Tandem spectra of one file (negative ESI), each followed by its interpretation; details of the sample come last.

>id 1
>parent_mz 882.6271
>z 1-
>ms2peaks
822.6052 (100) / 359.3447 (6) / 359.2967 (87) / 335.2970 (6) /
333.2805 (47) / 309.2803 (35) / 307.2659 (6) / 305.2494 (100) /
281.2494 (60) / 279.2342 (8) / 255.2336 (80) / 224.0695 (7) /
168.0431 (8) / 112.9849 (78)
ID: Fragments are those of a phosphatidylcholine. Mass fits PC 40:4, C48H88NO8P, as [M+HCOO]-. Only the total of carbons and double bonds is known. Retention 11.2 min. Collision energy 25.
Fragment ions: 822.6052 C47H85NO8P- (C2H4O2 lost); 359.2967 C24H39O2-; 335.2970 C22H39O2-; 333.2805 C22H37O2-; 309.2803 C20H37O2-; 307.2659 C20H35O2-; 305.2494 C20H33O2-; 281.2494 C18H33O2-; 279.2342 C18H31O2-; 255.2336 C16H31O2-; 224.0695 C7H15NO5P-; 168.0431 C4H11NO4P-

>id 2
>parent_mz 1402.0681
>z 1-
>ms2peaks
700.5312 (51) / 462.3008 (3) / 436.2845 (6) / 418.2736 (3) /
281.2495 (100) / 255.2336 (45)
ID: Composition C78H151N2O14P2-; not identified further. Class: Glycerophospholipids. Another ion of the same compound would help confirm this. (p = 0.98). Retention 11.4 min. Collision energy 25.
Fragment ions: 436.2845 C21H43NO6P-; 281.2495 C18H33O2-; 255.2336 C16H31O2-

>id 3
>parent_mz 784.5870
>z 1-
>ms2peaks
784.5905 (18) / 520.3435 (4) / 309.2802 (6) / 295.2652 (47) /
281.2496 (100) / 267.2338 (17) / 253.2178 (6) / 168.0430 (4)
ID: Ion C44H83NO8P-, likely [M-H]- of C44H84NO8P; structure open. Class: Glycerophospholipids. (p = 0.99). Retention 11.1 min. Collision energy 25.
Fragment ions: 784.5905 precursor; 309.2802 C20H37O2-; 295.2652 C19H35O2-; 281.2496 C18H33O2-; 267.2338 C17H31O2-; 253.2178 C16H29O2-; 168.0430 C4H11NO4P-

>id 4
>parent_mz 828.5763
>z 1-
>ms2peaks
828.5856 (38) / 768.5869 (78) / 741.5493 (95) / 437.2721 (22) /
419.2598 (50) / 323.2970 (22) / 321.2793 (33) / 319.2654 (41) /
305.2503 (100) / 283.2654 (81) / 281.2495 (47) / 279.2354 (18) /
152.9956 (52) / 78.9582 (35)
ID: PS 39:2, C45H84NO10P, [M-H]-; phosphatidylserine by its class-specific fragments. Retention 11.4 min. Collision energy 25.
Fragment ions: 828.5856 precursor; 437.2721 C28H37O4-; 419.2598 C28H35O3-; 323.2970 C21H39O2-; 319.2654 C21H35O2-; 305.2503 C20H33O2-; 283.2654 C18H35O2-; 281.2495 C18H33O2-; 152.9956 C3H6O5P-

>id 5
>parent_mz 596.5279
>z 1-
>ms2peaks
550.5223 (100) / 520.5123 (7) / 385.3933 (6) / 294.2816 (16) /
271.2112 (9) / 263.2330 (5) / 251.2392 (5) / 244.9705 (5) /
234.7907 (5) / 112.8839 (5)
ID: Composition C36H70NO5-; not identified further. Class: Sphingolipids. (p = 1.00). Retention 11.3 min. Collision energy 25.
Fragment ions: 550.5223 C35H68NO3- (CH2O2 lost); 520.5123 C34H66NO2- (C2H4O3 lost); 294.2816 C19H36NO-; 251.2392 C17H31O-

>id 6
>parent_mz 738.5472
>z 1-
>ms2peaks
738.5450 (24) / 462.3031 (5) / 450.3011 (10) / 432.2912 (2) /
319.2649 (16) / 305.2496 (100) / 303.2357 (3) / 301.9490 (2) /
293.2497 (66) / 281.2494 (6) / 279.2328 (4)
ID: Ion C42H77NO7P-, likely [M-H]- of C42H78NO7P; structure open. Class: Glycerophospholipids. (p = 0.97). Retention 11.4 min. Collision energy 25.
Fragment ions: 738.5450 precursor; 450.3011 C22H45NO6P-; 319.2649 C21H35O2-; 305.2496 C20H33O2-; 293.2497 C19H33O2-; 281.2494 C18H33O2-

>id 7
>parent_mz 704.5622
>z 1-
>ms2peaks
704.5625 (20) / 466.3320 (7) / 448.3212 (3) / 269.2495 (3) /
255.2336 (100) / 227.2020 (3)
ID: Composition C39H79NO7P-; not identified further. Class: Glycerophospholipids. (p = 0.98). Retention 11.2 min. Collision energy 25.
Fragment ions: 704.5625 precursor; 466.3320 C23H49NO6P-; 255.2336 C16H31O2-

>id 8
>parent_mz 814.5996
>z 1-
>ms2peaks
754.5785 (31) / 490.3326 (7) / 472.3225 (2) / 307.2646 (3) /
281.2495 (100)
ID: Ion C45H85NO9P-, likely [M+HCOO]- of C44H84NO7P; structure open. Class: Glycerophospholipids. (p = 0.95). Retention 11.2 min. Collision energy 25.
Fragment ions: 754.5785 C43H81NO7P- (C2H4O2 lost); 490.3326 C25H49NO6P-; 281.2495 C18H33O2-

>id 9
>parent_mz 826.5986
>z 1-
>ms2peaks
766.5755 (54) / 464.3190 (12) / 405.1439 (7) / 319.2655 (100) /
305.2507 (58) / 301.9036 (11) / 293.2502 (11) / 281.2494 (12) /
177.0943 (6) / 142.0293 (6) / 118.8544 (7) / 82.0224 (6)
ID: Composition C46H85NO9P-; not identified further. Class: Glycerophospholipids. (p = 0.92). Retention 11.1 min. Collision energy 25.
Fragment ions: 766.5755 C44H81NO7P- (C2H4O2 lost); 319.2655 C21H35O2-; 293.2502 C19H33O2-; 281.2494 C18H33O2-

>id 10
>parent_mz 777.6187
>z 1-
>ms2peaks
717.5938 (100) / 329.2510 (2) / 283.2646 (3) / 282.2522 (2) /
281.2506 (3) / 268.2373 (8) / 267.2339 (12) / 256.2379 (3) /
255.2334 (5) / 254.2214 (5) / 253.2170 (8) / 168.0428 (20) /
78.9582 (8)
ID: Lipid SM 36:0;O2 (C41H85N2O6P, [M+HCOO]-); chains and positions are not fixed. (p = 0.92). Retention 10.9 min. Collision energy 25.
Fragment ions: 717.5938 C40H82N2O6P- (C2H4O2 lost); 267.2339 C17H31O2-; 255.2334 C16H31O2-; 168.0428 C4H11NO4P-

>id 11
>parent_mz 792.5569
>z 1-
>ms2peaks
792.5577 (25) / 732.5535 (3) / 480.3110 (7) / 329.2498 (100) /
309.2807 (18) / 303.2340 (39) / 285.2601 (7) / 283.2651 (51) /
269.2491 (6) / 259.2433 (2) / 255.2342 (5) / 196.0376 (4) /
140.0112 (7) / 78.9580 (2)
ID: Fragments are those of a phosphatidylethanolamine. Mass fits PE 40:5, C45H80NO8P, as [M-H]-. Retention 11.0 min. Collision energy 25.
Fragment ions: 792.5577 precursor; 480.3110 C23H47NO7P-; 329.2498 C22H33O2-; 309.2807 C20H37O2-; 303.2340 C20H31O2-; 285.2601 C21H33-; 283.2651 C18H35O2-; 269.2491 C17H33O2-; 255.2342 C16H31O2-

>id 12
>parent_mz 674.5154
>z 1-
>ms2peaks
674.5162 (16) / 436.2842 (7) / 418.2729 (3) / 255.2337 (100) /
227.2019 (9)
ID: Composition C37H73NO7P-; not identified further. Class: Glycerophospholipids. (p = 0.95). Retention 11.4 min. Collision energy 25.
Fragment ions: 674.5162 precursor; 436.2842 C21H43NO6P-; 255.2337 C16H31O2-; 227.2019 C14H27O2-

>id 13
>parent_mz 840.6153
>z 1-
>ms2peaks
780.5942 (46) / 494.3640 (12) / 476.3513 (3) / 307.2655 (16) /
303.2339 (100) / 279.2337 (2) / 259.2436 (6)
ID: Ion C47H87NO9P-, likely [M+HCOO]- of C46H86NO7P; structure open. Class: Glycerophospholipids. (p = 0.98). Retention 11.4 min. Collision energy 25.
Fragment ions: 780.5942 C45H83NO7P- (C2H4O2 lost); 494.3640 C25H53NO6P-; 307.2655 C20H35O2-; 303.2339 C20H31O2-; 259.2436 C19H31-

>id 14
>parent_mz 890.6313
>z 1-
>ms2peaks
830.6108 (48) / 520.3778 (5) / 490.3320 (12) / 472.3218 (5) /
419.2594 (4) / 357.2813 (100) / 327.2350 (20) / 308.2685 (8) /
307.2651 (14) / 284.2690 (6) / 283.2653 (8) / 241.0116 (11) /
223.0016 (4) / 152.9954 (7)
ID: Lipid PC O-42:7 (C50H88NO7P, [M+HCOO]-); chains and positions are not fixed. (p = 0.95). Retention 11.0 min. Collision energy 25.
Fragment ions: 830.6108 C49H85NO7P- (C2H4O2 lost); 520.3778 C27H55NO6P-; 490.3320 C25H49NO6P-; 472.3218 C25H47NO5P-; 357.2813 C24H37O2-; 307.2651 C20H35O2-; 283.2653 C18H35O2-; 241.0116 C6H10O8P-; 223.0016 C6H8O7P-; 152.9954 C3H6O5P-

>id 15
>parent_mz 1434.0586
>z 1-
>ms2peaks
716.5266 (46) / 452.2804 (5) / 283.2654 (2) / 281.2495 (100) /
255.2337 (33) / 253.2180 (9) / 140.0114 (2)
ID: Composition C78H151N2O16P2-; not identified further. Class: Glycerophospholipids. Another ion of the same compound would help confirm this. (p = 0.98). Retention 10.9 min. Collision energy 25.
Fragment ions: 452.2804 C21H43NO7P-; 281.2495 C18H33O2-; 255.2337 C16H31O2-; 253.2180 C16H29O2-

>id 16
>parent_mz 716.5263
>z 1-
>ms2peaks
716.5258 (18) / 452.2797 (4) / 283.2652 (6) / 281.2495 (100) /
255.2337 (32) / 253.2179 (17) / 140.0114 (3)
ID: PE 16:0_18:1, C39H76NO8P, [M-H]-; phosphatidylethanolamine by its class-specific fragments. Chain lengths come from the fragments; sn-positions and double-bond positions are open. Retention 10.9 min. Collision energy 25.
Fragment ions: 716.5258 precursor; 283.2652 C18H35O2-; 281.2495 C18H33O2-; 255.2337 C16H31O2-; 253.2179 C16H29O2-

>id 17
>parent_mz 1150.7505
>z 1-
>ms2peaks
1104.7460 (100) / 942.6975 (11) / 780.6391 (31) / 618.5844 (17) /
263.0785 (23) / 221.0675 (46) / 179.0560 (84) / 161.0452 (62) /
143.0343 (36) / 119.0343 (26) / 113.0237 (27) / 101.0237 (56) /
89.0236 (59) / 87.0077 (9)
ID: Composition C59H108NO20-; not identified further. Class: Sphingolipids. (p = 0.95). Retention 11.3 min. Collision energy 25.
Fragment ions: 1104.7460 C58H106NO18- (CH2O2 lost); 780.6391 C46H86NO8-; 263.0785 C10H15O8-; 221.0675 C8H13O7-; 179.0560 C6H11O6-; 161.0452 C6H9O5-; 119.0343 C4H7O4-

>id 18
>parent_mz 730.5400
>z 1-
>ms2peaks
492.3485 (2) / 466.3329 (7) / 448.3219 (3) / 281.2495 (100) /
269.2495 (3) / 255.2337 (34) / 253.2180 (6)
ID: Ion C40H77NO8P-, likely [M-H]- of C40H78NO8P; structure open. Class: Glycerophospholipids. (p = 1.00). Retention 11.3 min. Collision energy 25.
Fragment ions: 466.3329 C23H49NO6P-; 281.2495 C18H33O2-; 255.2337 C16H31O2-; 253.2180 C16H29O2-

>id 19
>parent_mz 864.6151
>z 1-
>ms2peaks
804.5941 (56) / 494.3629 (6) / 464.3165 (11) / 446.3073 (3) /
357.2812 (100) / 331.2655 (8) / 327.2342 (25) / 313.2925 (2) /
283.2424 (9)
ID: Lipid PC O-40:6 (C48H86NO7P, [M+HCOO]-); chains and positions are not fixed. (p = 0.94). Retention 10.9 min. Collision energy 25.
Fragment ions: 804.5941 C47H83NO7P- (C2H4O2 lost); 494.3629 C25H53NO6P-; 464.3165 C23H47NO6P-; 357.2812 C24H37O2-; 331.2655 C22H35O2-; 327.2342 C22H31O2-

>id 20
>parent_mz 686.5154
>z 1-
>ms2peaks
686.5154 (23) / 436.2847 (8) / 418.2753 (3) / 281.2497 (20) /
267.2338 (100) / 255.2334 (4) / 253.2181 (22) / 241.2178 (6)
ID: Composition C38H73NO7P-; not identified further. Class: Glycerophospholipids. (p = 1.00). Retention 10.9 min. Collision energy 25.
Fragment ions: 686.5154 precursor; 436.2847 C21H43NO6P-; 281.2497 C18H33O2-; 267.2338 C17H31O2-; 255.2334 C16H31O2-; 253.2181 C16H29O2-; 241.2178 C15H29O2-

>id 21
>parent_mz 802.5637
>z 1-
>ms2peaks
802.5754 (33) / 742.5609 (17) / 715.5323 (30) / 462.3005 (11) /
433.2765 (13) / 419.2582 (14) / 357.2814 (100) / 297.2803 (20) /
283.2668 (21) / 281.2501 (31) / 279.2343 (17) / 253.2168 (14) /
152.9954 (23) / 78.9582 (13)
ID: Lipid: PS 18:1_19:0 (C43H82NO10P, [M-H]-). Retention 11.3 min. Collision energy 25.
Fragment ions: 462.3005 C23H45NO6P-; 433.2765 C29H37O3-; 419.2582 C21H40O6P-; 357.2814 C24H37O2-; 297.2803 C19H37O2-; 281.2501 C18H33O2-; 279.2343 C18H31O2-; 152.9954 C3H6O5P-

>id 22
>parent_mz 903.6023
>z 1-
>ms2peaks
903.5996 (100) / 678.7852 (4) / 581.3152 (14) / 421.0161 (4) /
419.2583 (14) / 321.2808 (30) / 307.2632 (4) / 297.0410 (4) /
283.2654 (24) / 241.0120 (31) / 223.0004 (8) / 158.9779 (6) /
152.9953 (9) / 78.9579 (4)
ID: Level 3: PI 18:0_21:2 | C48H89O13P | [M-H]-. Retention 11.1 min. Collision energy 25.
Fragment ions: 903.5996 precursor; 419.2583 C21H40O6P-; 321.2808 C21H37O2-; 297.0410 C16H9O6-; 283.2654 C18H35O2-; 241.0120 C6H10O8P-; 158.9779 CH3O9-; 152.9953 C3H6O5P-

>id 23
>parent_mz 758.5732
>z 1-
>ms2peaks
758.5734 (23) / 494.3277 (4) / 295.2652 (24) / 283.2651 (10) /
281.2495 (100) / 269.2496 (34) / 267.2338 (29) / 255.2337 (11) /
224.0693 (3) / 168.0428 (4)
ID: Composition C42H81NO8P-; not identified further. Class: Glycerophospholipids. (p = 1.00). Retention 11.2 min. Collision energy 25.
Fragment ions: 758.5734 precursor; 494.3277 C24H49NO7P-; 295.2652 C19H35O2-; 283.2651 C18H35O2-; 281.2495 C18H33O2-; 269.2496 C17H33O2-; 267.2338 C17H31O2-; 255.2337 C16H31O2-; 168.0428 C4H11NO4P-

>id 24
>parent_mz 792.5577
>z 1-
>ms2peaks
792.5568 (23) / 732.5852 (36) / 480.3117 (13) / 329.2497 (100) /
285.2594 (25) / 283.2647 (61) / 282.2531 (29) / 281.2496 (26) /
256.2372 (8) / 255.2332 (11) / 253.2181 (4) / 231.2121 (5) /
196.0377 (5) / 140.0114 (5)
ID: Fragments are those of a phosphatidylethanolamine. Mass fits PE 18:0_22:5, C45H80NO8P, as [M-H]-. Double-bond positions are not determined. Retention 11.4 min. Collision energy 25.
Fragment ions: 792.5568 precursor; 480.3117 C23H47NO7P-; 329.2497 C22H33O2-; 285.2594 C21H33-; 283.2647 C18H35O2-; 281.2496 C18H33O2-; 255.2332 C16H31O2-; 231.2121 C17H27-; 196.0377 C5H11NO5P-; 140.0114 C2H7NO4P-

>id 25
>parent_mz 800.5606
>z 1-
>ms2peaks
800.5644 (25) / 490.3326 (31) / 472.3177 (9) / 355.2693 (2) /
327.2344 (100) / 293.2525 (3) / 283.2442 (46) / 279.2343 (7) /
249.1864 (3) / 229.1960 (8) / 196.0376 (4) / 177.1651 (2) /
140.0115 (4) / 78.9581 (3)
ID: Composition C47H79NO7P-; not identified further. Class: Glycerophospholipids. (p = 0.98). Retention 11.1 min. Collision energy 25.
Fragment ions: 800.5644 precursor; 490.3326 C25H49NO6P-; 327.2344 C22H31O2-; 283.2442 C21H31-; 279.2343 C18H31O2-; 229.1960 C17H25-; 196.0376 C5H11NO5P-

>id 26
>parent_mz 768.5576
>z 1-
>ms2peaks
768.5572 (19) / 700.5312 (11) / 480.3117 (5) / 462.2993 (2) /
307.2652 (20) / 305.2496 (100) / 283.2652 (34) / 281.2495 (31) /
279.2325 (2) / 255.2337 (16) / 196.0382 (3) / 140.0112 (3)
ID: [M-H]- of PE 38:3, C43H80NO8P (rule-based lipid annotation). Retention 11.4 min. Collision energy 25.
Fragment ions: 768.5572 precursor; 700.5312 C39H75NO7P- (C4H4O lost); 480.3117 C23H47NO7P-; 307.2652 C20H35O2-; 305.2496 C20H33O2-; 283.2652 C18H35O2-; 281.2495 C18H33O2-; 255.2337 C16H31O2-

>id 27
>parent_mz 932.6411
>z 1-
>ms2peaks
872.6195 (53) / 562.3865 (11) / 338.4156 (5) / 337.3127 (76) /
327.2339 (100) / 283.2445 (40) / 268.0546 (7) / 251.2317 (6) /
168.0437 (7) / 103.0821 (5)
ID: PC 22:1_22:6, C52H90NO8P, [M+HCOO]-; phosphatidylcholine by its class-specific fragments. Retention 11.4 min. Collision energy 25.
Fragment ions: 872.6195 C51H87NO8P- (C2H4O2 lost); 337.3127 C22H41O2-; 327.2339 C22H31O2-; 283.2445 C21H31-; 168.0437 C4H11NO4P-

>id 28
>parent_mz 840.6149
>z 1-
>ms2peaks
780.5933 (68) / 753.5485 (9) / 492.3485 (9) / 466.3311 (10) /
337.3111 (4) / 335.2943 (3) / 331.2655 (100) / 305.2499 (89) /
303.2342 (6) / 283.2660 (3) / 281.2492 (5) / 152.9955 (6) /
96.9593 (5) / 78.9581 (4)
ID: Ion C47H87NO9P-, likely [M+HCOO]- of C46H86NO7P; structure open. Class: Glycerophospholipids. (p = 0.97). Retention 11.0 min. Collision energy 25.
Fragment ions: 780.5933 C45H83NO7P- (C2H4O2 lost); 492.3485 C25H51NO6P-; 466.3311 C23H49NO6P-; 331.2655 C22H35O2-; 305.2499 C20H33O2-; 303.2342 C20H31O2-; 281.2492 C18H33O2-; 152.9955 C3H6O5P-

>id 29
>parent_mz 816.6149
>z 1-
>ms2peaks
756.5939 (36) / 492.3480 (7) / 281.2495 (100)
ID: Ion C45H87NO9P-, likely [M+HCOO]- of C44H86NO7P; structure open. Class: Glycerophospholipids. (p = 0.98). Retention 11.3 min. Collision energy 25.
Fragment ions: 756.5939 C43H83NO7P- (C2H4O2 lost); 492.3480 C25H51NO6P-; 281.2495 C18H33O2-

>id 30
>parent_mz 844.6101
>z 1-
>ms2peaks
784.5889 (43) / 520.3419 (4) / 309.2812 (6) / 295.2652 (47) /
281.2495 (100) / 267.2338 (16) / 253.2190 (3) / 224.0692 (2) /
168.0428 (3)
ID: Fragments are those of a phosphatidylcholine. Mass fits PC 18:1_19:1, C45H86NO8P, as [M+HCOO]-. Retention 11.1 min. Collision energy 25.
Fragment ions: 784.5889 C44H83NO8P- (C2H4O2 lost); 520.3419 C26H51NO7P-; 309.2812 C20H37O2-; 295.2652 C19H35O2-; 281.2495 C18H33O2-; 267.2338 C17H31O2-

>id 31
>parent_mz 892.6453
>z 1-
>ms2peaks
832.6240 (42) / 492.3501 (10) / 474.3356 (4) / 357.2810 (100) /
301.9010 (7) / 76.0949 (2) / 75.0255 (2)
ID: Ion C51H91NO9P-, likely [M+HCOO]- of C50H90NO7P; structure open. Class: Glycerophospholipids. (p = 0.97). Retention 11.2 min. Collision energy 25.
Fragment ions: 832.6240 C49H87NO7P- (C2H4O2 lost); 357.2810 C24H37O2-

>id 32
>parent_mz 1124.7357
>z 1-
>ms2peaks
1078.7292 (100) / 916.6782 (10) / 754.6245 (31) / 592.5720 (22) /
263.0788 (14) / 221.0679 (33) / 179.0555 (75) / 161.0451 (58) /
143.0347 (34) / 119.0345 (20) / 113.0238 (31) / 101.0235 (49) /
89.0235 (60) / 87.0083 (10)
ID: Composition C57H106NO20-; not identified further. Class: Sphingolipids. (p = 0.97). Retention 11.3 min. Collision energy 25.
Fragment ions: 1078.7292 C56H104NO18- (CH2O2 lost); 916.6782 C50H94NO13-; 754.6245 C44H84NO8-; 263.0788 C10H15O8-; 221.0679 C8H13O7-; 161.0451 C6H9O5-; 143.0347 C6H7O4-; 119.0345 C4H7O4-; 113.0238 C5H5O3-; 87.0083 C3H3O3-

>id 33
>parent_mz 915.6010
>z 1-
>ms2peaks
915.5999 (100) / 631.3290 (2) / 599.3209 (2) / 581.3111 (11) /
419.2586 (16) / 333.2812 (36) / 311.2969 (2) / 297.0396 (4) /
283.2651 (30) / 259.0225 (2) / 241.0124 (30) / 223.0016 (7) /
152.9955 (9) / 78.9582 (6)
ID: [M-H]- of PI 18:0_22:3, C49H89O13P (rule-based lipid annotation). Retention 11.0 min. Collision energy 25.
Fragment ions: 915.5999 precursor; 599.3209 C27H52O12P-; 581.3111 C27H50O11P-; 419.2586 C21H40O6P-; 333.2812 C22H37O2-; 311.2969 C20H39O2-; 297.0396 C9H14O9P-; 283.2651 C18H35O2-; 259.0225 C6H12O9P-; 241.0124 C6H10O8P-; 223.0016 C6H8O7P-; 152.9955 C3H6O5P-

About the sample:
Species: Homo sapiens
Acquired on: ABI Sciex 6600 TripleTOF
Study design: Untargeted metabolomics of wild-type and circLARP2-deficient (CRISPR knockout) PLC hepatocellular carcinoma cells. The study asks how loss of this circular RNA changes cellular metabolism and lipid content.
Sample: genotype: wild type; strain: PLC/PRF/5 (PLC) hepatocellular carcinoma cell line; material: Cultured cells; chromatography: HILIC; ACQUITY UPLC BEH Amide (100 x 2.1mm,1.7um)
Data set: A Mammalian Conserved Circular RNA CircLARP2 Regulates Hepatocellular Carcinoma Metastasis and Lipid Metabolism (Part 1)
